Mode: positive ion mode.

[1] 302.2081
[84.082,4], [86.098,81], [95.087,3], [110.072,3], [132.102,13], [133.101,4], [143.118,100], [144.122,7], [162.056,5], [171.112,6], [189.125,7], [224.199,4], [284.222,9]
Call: Likely formula C14H27N3O4 ([M+H]+, ion C14H28N3O4+). Eluted at 192 s.
Fragment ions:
  84.082: C5H10N+
  86.098: C5H12N+
  132.102: C6H14NO2+
  143.118: C7H15N2O+
  162.056: C9H8NO2+
  171.112: C8H15N2O2+
  189.125: C8H17N2O3+
Structure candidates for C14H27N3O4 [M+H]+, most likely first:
  Gly-Ile-Ile, CCC(C)C(NC(=O)C(NC(=O)CN)C(C)CC)C(=O)O 17%
  Gly-Leu-Ile, CCC(C)C(NC(=O)C(CC(C)C)NC(=O)CN)C(=O)O 5%
  Gly-Ile-Leu, CCC(C)C(NC(=O)CN)C(=O)NC(CC(C)C)C(=O)O 4%
  other 74%

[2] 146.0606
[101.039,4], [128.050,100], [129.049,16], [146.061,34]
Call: Composition C9H8NO+; not identified further. Eluted at 192 s.
Fragment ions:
  101.039: C8H5+ loss of CH3NO
  128.050: C9H6N+ loss of H2O
  146.061: precursor

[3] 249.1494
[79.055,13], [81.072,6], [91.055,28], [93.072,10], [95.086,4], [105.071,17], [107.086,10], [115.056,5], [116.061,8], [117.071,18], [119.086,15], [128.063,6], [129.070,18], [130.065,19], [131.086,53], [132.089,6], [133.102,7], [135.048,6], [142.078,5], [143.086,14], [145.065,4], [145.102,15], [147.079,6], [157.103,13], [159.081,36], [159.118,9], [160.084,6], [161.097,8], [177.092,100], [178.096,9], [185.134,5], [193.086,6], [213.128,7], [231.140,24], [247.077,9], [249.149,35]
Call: Composition C15H21O3+; not identified further. Eluted at 218 s.
Fragment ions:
  79.055: C6H7+
  91.055: C7H7+
  95.086: C7H11+
  105.071: C8H9+
  107.086: C8H11+
  115.056: C9H7+
  117.071: C9H9+
  119.086: C9H11+
  129.070: C10H9+
  131.086: C10H11+
  133.102: C10H13+
  143.086: C11H11+
  145.065: C10H9O+
  145.102: C11H13+
  147.079: C10H11O+
  159.081: C11H11O+ loss of C4H10O2
  159.118: C12H15+ loss of C3H6O3
  161.097: C11H13O+ loss of C4H8O2
  177.092: C11H13O2+ loss of C4H8O
  185.134: C14H17+ loss of CH2O2 + H2O
  193.086: C11H13O3+ loss of C4H8
  213.128: C15H17O+ loss of 2 H2O
  231.140: C15H19O2+ loss of H2O
  249.149: precursor

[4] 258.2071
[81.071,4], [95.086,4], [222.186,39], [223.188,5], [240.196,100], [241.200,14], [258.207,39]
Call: Likely formula C14H27NO3 ([M+H]+, ion C14H28NO3+). Eluted at 190 s.
Fragment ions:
  81.071: C6H9+
  95.086: C7H11+
  222.186: C14H24NO+ loss of 2 H2O
  240.196: C14H26NO2+ loss of H2O
  258.207: precursor
Structure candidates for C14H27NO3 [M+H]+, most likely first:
  CC1NC(CCCCCCCC(=O)O)CCC1O 21%
  other 79%

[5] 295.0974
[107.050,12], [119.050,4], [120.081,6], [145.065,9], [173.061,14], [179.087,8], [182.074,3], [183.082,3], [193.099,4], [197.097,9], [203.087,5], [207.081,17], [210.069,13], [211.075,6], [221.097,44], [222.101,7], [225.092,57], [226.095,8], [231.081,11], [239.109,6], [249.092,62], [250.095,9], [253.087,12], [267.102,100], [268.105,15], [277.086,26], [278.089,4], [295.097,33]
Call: Composition C18H15O4+; not identified further. Eluted at 231 s.
Fragment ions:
  107.050: C7H7O+
  145.065: C10H9O+
  173.061: C11H9O2+
  179.087: C14H11+
  197.097: C14H13O+ loss of C4H2O3
  203.087: C16H11+ loss of C2H4O4
  207.081: C15H11O+ loss of C3H4O3
  211.075: C14H11O2+ loss of C4H4O2
  221.097: C16H13O+ loss of C2H2O3
  225.092: C15H13O2+ loss of C3H2O2
  231.081: C17H11O+ loss of CH2O2 + H2O
  239.109: C16H15O2+ loss of C2O2
  249.092: C17H13O2+ loss of CH2O2
  253.087: C16H13O3+ loss of C2H2O
  267.102: C17H15O3+ loss of CO
  277.086: C18H13O3+ loss of H2O
  295.097: precursor

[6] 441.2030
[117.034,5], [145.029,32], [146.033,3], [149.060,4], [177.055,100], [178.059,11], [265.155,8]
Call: [M+H]+ of Diferuloyl putrescine (C24H28N2O6); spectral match. COc1cc(C=CC(=O)NCCCCNC(=O)C=Cc2ccc(O)c(OC)c2)ccc1O. Eluted at 255 s.
Fragment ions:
  117.034: C8H5O+
  145.029: C9H5O2+
  149.060: C9H9O2+ (*C=Cc1ccc(O)c(OC)c1)
  177.055: C10H9O3+ feruloyl acylium
  265.155: C14H21N2O3+ (*NCCCCNC(=O)C=Cc1ccc(O)c(OC)c1)

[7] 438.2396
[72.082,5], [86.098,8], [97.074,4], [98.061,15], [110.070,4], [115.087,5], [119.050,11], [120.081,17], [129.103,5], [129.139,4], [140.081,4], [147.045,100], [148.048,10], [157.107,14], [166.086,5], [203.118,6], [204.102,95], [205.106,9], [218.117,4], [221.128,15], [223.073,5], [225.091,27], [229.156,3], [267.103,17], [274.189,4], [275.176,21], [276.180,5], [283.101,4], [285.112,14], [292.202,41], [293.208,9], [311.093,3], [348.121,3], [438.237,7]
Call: C25H31N3O4, [M+H]+: Dicoumaroyl Spermidine or an isomer (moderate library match). O=C(C=Cc1ccc(O)cc1)NCCCCNCCCNC(=O)C=Cc1ccc(O)cc1. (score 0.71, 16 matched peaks). Eluted at 212 s.
Fragment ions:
  72.082: C4H10N+
  119.050: C8H7O+
  129.139: C7H17N2+
  147.045: C9H7O2+
  203.118: C12H15N2O+
  204.102: C12H14NO2+
  221.128: C12H17N2O2+
  274.189: C16H24N3O+
  292.202: C16H26N3O2+
  438.237: precursor

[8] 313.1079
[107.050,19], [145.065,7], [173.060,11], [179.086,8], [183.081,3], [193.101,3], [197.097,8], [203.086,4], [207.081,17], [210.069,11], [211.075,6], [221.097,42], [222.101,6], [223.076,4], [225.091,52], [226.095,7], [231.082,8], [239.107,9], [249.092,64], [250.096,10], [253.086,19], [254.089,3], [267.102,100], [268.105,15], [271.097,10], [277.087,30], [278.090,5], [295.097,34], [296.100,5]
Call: Composition C18H17O5+; not identified further. Eluted at 230 s.
Fragment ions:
  107.050: C7H7O+
  145.065: C10H9O+
  173.060: C11H9O2+
  179.086: C14H11+
  197.097: C14H13O+
  207.081: C15H11O+
  211.075: C14H11O2+
  221.097: C16H13O+ loss of C2H4O4
  225.091: C15H13O2+ loss of C3H4O3
  231.082: C17H11O+ loss of CH6O4
  239.107: C16H15O2+ loss of C2H2O3
  249.092: C17H13O2+ loss of CH2O2 + H2O
  253.086: C16H13O3+ loss of C2H4O2
  267.102: C17H15O3+ loss of CH2O2
  271.097: C16H15O4+ loss of C2H2O
  277.087: C18H13O3+ loss of 2 H2O
  295.097: C18H15O4+ loss of H2O

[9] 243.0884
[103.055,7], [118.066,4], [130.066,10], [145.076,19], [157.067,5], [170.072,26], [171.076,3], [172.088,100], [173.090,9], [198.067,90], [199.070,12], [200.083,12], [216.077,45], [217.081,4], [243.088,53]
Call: C12H10N4O2, seen as [M+H]+. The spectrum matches lumichrome, Cc1cc2nc3[nH]c(=O)[nH]c(=O)c3nc2cc1C (MSI level 2). Eluted at 221 s.
Fragment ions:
  103.055: C8H7+
  118.066: C8H8N+
  130.066: C9H8N+
  145.076: C9H9N2+ loss of C3H2N2O2
  170.072: C10H8N3+ loss of C2H3NO2
  172.088: C10H10N3+ loss of C2HNO2
  198.067: C11H8N3O+ loss of CH3NO
  200.083: C11H10N3O+ loss of HNCO
  216.077: C11H10N3O2+ loss of HCN
  243.088: precursor

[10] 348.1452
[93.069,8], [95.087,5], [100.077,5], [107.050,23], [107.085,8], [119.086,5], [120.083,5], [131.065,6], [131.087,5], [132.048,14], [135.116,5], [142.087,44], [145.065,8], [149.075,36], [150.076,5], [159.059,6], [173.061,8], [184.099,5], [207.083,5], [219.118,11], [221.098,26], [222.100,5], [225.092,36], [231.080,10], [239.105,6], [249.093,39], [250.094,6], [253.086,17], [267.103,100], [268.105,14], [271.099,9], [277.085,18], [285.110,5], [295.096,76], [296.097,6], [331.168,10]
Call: Composition C18H22NO6+; not identified further. Eluted at 232 s.
Fragment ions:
  93.069: C7H9+
  95.087: C7H11+
  107.050: C7H7O+
  107.085: C8H11+
  119.086: C9H11+
  131.087: C10H11+
  135.116: C10H15+
  145.065: C10H9O+
  173.061: C11H9O2+
  219.118: C17H15+
  221.098: C16H13O+
  225.092: C15H13O2+
  231.080: C17H11O+
  239.105: C16H15O2+
  249.093: C17H13O2+ loss of CH9NO4
  253.086: C16H13O3+ loss of C2H9NO3
  267.103: C17H15O3+ loss of CH7NO3
  271.099: C16H15O4+ loss of C2H7NO2
  277.085: C18H13O3+ loss of H9NO3
  285.110: C17H17O4+ loss of CH5NO2
  295.096: C18H15O4+ loss of 2 H2O + NH3

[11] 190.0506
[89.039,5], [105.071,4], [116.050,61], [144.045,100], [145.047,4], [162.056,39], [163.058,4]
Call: Neutral formula C10H7NO3 ([M+H]+); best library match Kynurenic acid, SMILES c1c(C(=O)O)nc2ccccc2c1O. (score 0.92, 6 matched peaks). Eluted at 213 s.
Fragment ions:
  89.039: C7H5+
  116.050: C8H6N+ loss of C2H2O3
  144.045: C9H6NO+ loss of CH2O2
  162.056: C9H8NO2+ loss of CO

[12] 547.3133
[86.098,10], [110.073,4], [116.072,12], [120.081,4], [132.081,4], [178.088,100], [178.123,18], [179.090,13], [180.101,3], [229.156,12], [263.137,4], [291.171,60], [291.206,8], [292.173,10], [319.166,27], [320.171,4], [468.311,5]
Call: Likely formula C28H42N4O7 ([M+H]+, ion C28H43N4O7+). Eluted at 245 s.
Fragment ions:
  86.098: C5H12N+
  116.072: C5H10NO2+
  178.088: C10H12NO2+
  178.123: C11H16NO+
  291.171: C16H23N2O3+
  319.166: C17H23N2O4+

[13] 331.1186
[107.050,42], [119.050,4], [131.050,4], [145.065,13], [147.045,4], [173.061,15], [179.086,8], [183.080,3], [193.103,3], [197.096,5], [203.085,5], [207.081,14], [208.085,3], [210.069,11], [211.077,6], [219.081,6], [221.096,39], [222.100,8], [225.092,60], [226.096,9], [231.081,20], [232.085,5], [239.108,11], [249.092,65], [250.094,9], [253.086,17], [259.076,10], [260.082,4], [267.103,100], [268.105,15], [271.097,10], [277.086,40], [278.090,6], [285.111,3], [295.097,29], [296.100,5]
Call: Likely formula C18H18O6 ([M+H]+, ion C18H19O6+). Eluted at 231 s.
Fragment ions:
  107.050: C7H7O+
  145.065: C10H9O+
  173.061: C11H9O2+
  179.086: C14H11+
  197.096: C14H13O+
  203.085: C16H11+
  207.081: C15H11O+
  211.077: C14H11O2+
  219.081: C16H11O+
  221.096: C16H13O+
  225.092: C15H13O2+
  231.081: C17H11O+
  239.108: C16H15O2+ loss of C2H4O4
  249.092: C17H13O2+ loss of CH6O4
  253.086: C16H13O3+ loss of C2H6O3
  259.076: C18H11O2+ loss of H8O4
  267.103: C17H15O3+ loss of CH2O2 + H2O
  271.097: C16H15O4+ loss of C2H4O2
  277.086: C18H13O3+ loss of 3 H2O
  295.097: C18H15O4+ loss of 2 H2O

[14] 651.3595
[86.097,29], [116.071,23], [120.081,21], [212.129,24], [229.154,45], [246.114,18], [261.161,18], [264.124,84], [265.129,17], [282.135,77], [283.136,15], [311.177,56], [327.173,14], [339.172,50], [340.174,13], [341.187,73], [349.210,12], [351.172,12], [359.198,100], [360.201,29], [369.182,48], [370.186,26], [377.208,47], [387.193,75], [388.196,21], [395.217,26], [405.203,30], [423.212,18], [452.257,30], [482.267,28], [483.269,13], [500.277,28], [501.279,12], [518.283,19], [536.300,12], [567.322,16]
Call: Likely formula C32H50N4O10 ([M+H]+, ion C32H51N4O10+). Likely class: Carboxylic acids and derivatives. Eluted at 236 s.
Fragment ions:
  86.097: C5H12N+
  116.071: C5H10NO2+
  120.081: C8H10N+
  212.129: C11H18NO3+
  229.154: C11H21N2O3+
  246.114: C14H16NO3+
  264.124: C14H18NO4+
  282.135: C14H20NO5+
  359.198: C20H27N2O4+
  369.182: C21H25N2O4+
  377.208: C20H29N2O5+
  405.203: C21H29N2O6+
  452.257: C19H38N3O9+
  500.277: C27H38N3O6+
  518.283: C27H40N3O7+
  536.300: C27H42N3O8+
Structure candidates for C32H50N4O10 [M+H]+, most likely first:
  CC(C)CC(NC(=O)C(Cc1ccccc1)NCC(=O)C(O)C(O)C(O)CO)C(=O)NC(CC(C)C)C(=O)N1CCCC1C(=O)O (in silico) 18%
  other 82%

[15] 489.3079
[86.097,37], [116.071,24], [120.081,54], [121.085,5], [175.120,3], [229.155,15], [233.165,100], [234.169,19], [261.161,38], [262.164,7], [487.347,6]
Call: Likely formula C26H40N4O5 ([M+H]+, ion C26H41N4O5+). Likely class: Polypeptides. Eluted at 241 s.
Fragment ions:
  86.097: C5H12N+
  116.071: C5H10NO2+
  120.081: C8H10N+
  229.155: C11H21N2O3+
  233.165: C14H21N2O+

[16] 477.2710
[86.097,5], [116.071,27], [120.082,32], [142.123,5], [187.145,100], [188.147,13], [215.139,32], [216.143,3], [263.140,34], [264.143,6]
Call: Likely formula C24H36N4O6 ([M+H]+, ion C24H37N4O6+). Likely class: Polypeptides. Eluted at 215 s.
Fragment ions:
  86.097: C5H12N+
  116.071: C5H10NO2+
  120.082: C8H10N+
  142.123: C8H16NO+
  187.145: C9H19N2O2+
  215.139: C10H19N2O3+
  263.140: C14H19N2O3+
Structure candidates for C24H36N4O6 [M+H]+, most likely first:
  CCC(C)C(NC(=O)C(N)C(C)O)C(=O)NC(Cc1ccccc1)C(=O)N1CCCC1C(=O)O (in silico) 13%
  CC(C)CC(NC(=O)C(N)C(C)O)C(=O)NC(Cc1ccccc1)C(=O)N1CCCC1C(=O)O (in silico) 8%
  other 79%

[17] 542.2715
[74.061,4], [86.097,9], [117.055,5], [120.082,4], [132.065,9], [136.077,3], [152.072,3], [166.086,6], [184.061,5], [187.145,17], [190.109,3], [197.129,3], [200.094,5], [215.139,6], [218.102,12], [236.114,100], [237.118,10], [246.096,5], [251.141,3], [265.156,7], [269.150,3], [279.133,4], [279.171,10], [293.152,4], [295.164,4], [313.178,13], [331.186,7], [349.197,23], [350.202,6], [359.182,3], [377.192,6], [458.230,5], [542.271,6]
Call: Likely formula C25H39N3O10 ([M+H]+, ion C25H40N3O10+). Eluted at 200 s.
Fragment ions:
  74.061: C3H8NO+
  86.097: C5H12N+
  117.055: C5H9O3+
  120.082: C8H10N+
  132.065: C5H10NO3+
  166.086: C9H12NO2+
  184.061: C8H10NO4+
  187.145: C9H19N2O2+
  215.139: C10H19N2O3+
  218.102: C9H16NO5+
  236.114: C9H18NO6+
  246.096: C10H16NO6+
  279.133: C14H19N2O4+
  279.171: C15H23N2O3+
  295.164: C15H23N2O4+
  331.186: C15H27N2O6+
  458.230: C24H32N3O6+ loss of CH8O4
  542.271: precursor
Structure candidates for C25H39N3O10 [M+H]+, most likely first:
  CC(C)CC(NC(=O)C(NCC(=O)C(O)C(O)C(O)CO)C(C)O)C(=O)NC(Cc1ccccc1)C(=O)O (in silico) 15%
  CCC(C)C(NC(=O)C(NCC(=O)C(O)C(O)C(O)CO)C(C)O)C(=O)NC(Cc1ccccc1)C(=O)O (in silico) 3%
  other 82%

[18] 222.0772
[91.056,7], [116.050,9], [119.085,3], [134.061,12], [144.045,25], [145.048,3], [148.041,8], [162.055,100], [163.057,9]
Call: Likely formula C11H11NO4 ([M+H]+, ion C11H12NO4+). Eluted at 197 s.
Fragment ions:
  91.056: C7H7+
  116.050: C8H6N+
  134.061: C8H8NO+ loss of C3H4O3
  144.045: C9H6NO+ loss of C2H6O3
  148.041: C8H6NO2+ loss of C3H6O2
  162.055: C9H8NO2+ loss of C2H4O2
Structure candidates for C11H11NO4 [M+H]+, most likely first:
  3,5-dihydroxy-3-(2-oxopropyl)-1H-indol-2-one, CC(=O)CC1(O)C(=O)Nc2ccc(O)cc21 22%
  Methyl 5-hydroxyoxindole-3-acetate, COC(=O)CC1C(=O)Nc2ccc(O)cc21 16%
  (7-hydroxy-2-oxo-3,4-dihydro-1H-quinolin-3-yl) acetate, CC(=O)OC1Cc2ccc(O)cc2NC1=O 3%
  other 59%

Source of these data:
Organism or sample type: Mus musculus
Instrument: maXis
Preparation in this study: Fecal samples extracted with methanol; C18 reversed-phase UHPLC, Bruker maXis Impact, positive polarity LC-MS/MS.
Material: feces
Method: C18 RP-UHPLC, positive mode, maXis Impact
Extract: methanol
Project: SEED Mouse Fecal
MassIVE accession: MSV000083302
